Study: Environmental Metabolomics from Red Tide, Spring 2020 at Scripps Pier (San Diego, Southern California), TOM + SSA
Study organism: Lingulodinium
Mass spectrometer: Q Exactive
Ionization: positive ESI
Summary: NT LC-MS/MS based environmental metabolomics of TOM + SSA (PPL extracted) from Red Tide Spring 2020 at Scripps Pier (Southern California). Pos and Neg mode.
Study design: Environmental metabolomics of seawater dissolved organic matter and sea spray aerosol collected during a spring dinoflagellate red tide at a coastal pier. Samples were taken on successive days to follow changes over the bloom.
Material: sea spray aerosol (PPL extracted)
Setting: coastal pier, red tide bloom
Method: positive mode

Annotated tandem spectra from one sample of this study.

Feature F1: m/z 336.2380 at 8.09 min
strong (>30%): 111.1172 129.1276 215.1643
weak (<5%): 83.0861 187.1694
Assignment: Fragments: 129.1276 C8H17O+, 111.1172 C8H15+. Ion C16H34NO6+, likely [M+NH4]+ of C16H30O6; structure open.

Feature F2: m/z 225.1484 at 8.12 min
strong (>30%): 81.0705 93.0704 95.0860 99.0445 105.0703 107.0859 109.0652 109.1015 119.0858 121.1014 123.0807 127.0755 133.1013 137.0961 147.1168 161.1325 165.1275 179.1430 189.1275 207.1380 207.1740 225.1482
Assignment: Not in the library, but it fragments like Walleminone (C=C1CC(O)C(O)C(C)C(=O)CC2C1CC2(C)C) offset by -28.0313 = -C2H4. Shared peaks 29, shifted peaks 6. Formula C13H20O3, [M+H]+. Treat the relationship as a lead only.

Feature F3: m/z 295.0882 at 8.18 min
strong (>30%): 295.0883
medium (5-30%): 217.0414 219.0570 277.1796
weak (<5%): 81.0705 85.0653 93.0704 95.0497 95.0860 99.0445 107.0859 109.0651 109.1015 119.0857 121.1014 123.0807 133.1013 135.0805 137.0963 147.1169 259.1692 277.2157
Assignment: The ion is C19H16ClO+. This ion alone may not settle the call.

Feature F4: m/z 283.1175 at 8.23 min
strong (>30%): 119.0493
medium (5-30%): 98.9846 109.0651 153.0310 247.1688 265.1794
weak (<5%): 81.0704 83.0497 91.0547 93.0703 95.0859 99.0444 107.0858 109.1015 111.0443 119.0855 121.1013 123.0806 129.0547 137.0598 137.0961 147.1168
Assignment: The ion is C14H19O6+.

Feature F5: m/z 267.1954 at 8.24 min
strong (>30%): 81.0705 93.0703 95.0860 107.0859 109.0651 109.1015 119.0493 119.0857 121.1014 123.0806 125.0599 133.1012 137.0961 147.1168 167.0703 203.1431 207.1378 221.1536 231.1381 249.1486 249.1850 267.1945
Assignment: Fragment formulas: 167.0703 C9H11O3+, 95.0860 C7H11+, 81.0705 C6H9+. The ion is C16H27O3+.

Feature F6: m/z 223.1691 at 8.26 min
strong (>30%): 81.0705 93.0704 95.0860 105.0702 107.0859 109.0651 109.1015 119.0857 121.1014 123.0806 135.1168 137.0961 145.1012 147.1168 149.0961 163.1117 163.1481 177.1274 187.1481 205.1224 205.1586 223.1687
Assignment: Fragment formulas: 205.1586 C14H21O+, 107.0859 C8H11+. The ion is C14H23O2+.

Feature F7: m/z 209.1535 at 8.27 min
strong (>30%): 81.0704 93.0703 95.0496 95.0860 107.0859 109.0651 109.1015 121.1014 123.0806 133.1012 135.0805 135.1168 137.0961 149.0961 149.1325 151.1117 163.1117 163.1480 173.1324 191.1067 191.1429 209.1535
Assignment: The ion is C13H21O2+.

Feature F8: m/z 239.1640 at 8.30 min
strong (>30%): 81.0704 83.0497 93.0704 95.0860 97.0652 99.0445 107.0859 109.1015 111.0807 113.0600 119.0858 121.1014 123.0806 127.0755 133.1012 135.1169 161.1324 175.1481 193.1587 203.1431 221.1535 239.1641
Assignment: The ion is C14H23O3+.

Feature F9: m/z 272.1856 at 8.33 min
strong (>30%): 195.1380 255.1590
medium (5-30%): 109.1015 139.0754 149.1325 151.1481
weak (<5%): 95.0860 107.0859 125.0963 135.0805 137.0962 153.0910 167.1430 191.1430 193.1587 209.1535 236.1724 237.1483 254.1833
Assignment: The ion is C14H26NO4+.

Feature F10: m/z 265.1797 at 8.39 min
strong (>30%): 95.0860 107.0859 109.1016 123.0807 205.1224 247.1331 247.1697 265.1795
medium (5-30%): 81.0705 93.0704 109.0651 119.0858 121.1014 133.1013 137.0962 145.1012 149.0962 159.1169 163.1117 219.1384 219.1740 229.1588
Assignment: The ion is C16H25O3+.

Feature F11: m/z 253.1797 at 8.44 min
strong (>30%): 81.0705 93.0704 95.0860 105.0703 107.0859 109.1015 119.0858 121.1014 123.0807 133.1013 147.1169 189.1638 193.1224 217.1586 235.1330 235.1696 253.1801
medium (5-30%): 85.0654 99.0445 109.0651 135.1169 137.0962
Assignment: The ion is C15H25O3+.

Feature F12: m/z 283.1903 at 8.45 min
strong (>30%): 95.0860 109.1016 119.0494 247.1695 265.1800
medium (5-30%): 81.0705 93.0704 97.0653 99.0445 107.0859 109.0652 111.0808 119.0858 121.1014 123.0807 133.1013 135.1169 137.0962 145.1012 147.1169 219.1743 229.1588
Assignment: Fragment formulas: 265.1800 C16H25O3+, 247.1695 C16H23O2+, 119.0494 C8H7O+, 109.1016 C8H13+, 95.0860 C7H11+, 81.0705 C6H9+. Ion C16H27O4+, likely [M+H]+ of C16H26O4; structure open.

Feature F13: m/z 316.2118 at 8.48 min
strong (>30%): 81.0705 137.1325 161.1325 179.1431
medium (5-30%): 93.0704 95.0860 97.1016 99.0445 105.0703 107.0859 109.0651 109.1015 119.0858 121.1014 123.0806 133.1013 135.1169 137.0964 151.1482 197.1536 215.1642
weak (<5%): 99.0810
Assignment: The ion is C16H30NO5+.

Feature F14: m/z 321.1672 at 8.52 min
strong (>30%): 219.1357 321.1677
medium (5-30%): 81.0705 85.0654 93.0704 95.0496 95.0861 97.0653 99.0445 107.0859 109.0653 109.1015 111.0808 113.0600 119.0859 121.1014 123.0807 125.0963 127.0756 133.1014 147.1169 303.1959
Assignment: Assigned ions: 219.1357 C12H20NaO2+, 109.1015 C8H13+, 107.0859 C8H11+, 95.0861 C7H11+. Ion C16H26NaO5+, likely [M+Na]+ of C16H26O5; structure open.

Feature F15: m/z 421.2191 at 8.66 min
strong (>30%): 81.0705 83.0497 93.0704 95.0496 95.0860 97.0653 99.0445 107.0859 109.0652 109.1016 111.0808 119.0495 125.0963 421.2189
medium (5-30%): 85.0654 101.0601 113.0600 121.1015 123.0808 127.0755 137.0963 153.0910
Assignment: Ion C21H34NaO7+; neutral C21H34O7, RDBE 5; structure open.

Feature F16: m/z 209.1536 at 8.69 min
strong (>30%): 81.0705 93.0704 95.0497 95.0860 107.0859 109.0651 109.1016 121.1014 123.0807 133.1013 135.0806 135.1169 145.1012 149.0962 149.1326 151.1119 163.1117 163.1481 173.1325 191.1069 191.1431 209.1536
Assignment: The ion is C13H21O2+.

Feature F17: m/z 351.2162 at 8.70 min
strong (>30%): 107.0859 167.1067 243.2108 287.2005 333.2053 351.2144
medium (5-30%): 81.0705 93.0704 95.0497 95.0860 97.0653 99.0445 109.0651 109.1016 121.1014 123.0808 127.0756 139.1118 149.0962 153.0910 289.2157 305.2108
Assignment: Assigned ions: 287.2005 C19H27O2+, 243.2108 C18H27+, 167.1067 C10H15O2+, 107.0859 C8H11+. Ion C20H31O5+, likely [M+H]+ of C20H30O5; structure open.

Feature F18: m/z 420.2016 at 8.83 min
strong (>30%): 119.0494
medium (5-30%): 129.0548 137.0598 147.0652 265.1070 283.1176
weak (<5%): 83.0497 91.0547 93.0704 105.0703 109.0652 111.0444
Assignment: Fragments: 265.1070 C14H17O5+, 147.0652 C6H11O4+, 137.0598 C8H9O2+, 119.0494 C8H7O+. The ion is C22H30NO7+. Likely class: Benzene and substituted derivatives.

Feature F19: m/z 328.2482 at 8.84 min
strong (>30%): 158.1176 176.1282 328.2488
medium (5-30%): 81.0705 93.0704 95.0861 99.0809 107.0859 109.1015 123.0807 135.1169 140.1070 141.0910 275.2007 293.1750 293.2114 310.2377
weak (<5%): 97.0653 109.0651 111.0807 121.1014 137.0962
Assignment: The ion is C18H34NO4+.

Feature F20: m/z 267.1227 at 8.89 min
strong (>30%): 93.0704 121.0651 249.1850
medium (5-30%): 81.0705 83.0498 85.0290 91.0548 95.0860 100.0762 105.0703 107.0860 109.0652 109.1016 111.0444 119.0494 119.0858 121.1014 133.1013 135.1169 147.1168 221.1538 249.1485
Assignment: Fragments: 121.0651 C8H9O+, 93.0704 C7H9+. The ion is C14H19O5+.
